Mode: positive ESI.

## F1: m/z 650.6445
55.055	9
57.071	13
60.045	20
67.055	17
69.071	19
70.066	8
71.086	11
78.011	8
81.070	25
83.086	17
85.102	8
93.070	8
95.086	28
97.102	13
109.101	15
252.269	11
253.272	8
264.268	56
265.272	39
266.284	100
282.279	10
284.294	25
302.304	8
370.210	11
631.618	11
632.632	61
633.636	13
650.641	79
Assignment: Lipid: Cer 18:1;O2/24:0 (C42H83NO3, [M+H]+). RT 16.8 min.
Peak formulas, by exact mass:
- 55.055 = C4H7+
- 57.071 = C4H9+
- 60.045 = C2H6NO+
- 67.055 = C5H7+
- 69.071 = C5H9+
- 70.066 = C4H8N+
- 71.086 = C5H11+
- 81.070 = C6H9+
- 83.086 = C6H11+
- 85.102 = C6H13+
- 93.070 = C7H9+
- 95.086 = C7H11+
- 97.102 = C7H13+
- 109.101 = C8H13+
- 252.269 = C17H34N+
- 282.279 = C18H36NO+
- 650.641 = precursor

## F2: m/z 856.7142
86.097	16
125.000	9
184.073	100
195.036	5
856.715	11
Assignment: ether phosphatidylcholine; PC O-42:2; C50H98NO7P; [M+H]+. RT 16.8 min.
Peak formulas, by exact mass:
- 86.097 = C5H12N+
- 125.000 = C2H6O4P+
- 184.073 = C5H15NO4P+
- 856.715 = precursor

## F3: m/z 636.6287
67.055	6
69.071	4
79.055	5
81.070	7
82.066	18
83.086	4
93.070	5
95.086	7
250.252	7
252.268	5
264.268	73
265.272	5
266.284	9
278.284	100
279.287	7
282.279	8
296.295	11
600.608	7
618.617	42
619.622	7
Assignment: Fragments are those of a ceramide. Mass fits Cer 41:1;O2, C41H81NO3, as [M+H]+. RT 16.7 min.
Peak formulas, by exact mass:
- 67.055 = C5H7+
- 69.071 = C5H9+
- 79.055 = C6H7+
- 81.070 = C6H9+
- 82.066 = C5H8N+
- 83.086 = C6H11+
- 93.070 = C7H9+
- 95.086 = C7H11+
- 296.295 = C19H38NO+
- 600.608 = C41H78NO+ (loss of 2 H2O)

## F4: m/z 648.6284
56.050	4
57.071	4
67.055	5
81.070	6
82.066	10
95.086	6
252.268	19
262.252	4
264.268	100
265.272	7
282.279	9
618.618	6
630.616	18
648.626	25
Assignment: Lipid: Cer 18:1;O2/24:1 (C42H81NO3, [M+H]+). RT 16.9 min.
Peak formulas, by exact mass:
- 56.050 = C3H6N+
- 57.071 = C4H9+
- 67.055 = C5H7+
- 81.070 = C6H9+
- 82.066 = C5H8N+
- 95.086 = C7H11+
- 282.279 = C18H36NO+
- 648.626 = precursor

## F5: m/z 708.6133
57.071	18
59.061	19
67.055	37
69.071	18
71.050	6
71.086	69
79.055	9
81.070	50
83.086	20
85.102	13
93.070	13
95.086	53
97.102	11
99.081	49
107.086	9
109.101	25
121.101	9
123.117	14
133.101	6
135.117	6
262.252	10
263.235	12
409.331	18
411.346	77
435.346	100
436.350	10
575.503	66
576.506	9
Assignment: [M+NH4]+ of TG 40:2, C43H78O6 (rule-based lipid annotation). RT 16.7 min.
Peak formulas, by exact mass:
- 57.071 = C4H9+
- 67.055 = C5H7+
- 69.071 = C5H9+
- 71.050 = C4H7O+
- 71.086 = C5H11+
- 79.055 = C6H7+
- 81.070 = C6H9+
- 83.086 = C6H11+
- 85.102 = C6H13+
- 93.070 = C7H9+
- 95.086 = C7H11+
- 97.102 = C7H13+
- 99.081 = C6H11O+
- 107.086 = C8H11+
- 109.101 = C8H13+
- 121.101 = C9H13+
- 123.117 = C9H15+
- 133.101 = C10H13+
- 135.117 = C10H15+

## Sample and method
Sample origin: Homo sapiens
MS platform: Q-Exactive MS
Study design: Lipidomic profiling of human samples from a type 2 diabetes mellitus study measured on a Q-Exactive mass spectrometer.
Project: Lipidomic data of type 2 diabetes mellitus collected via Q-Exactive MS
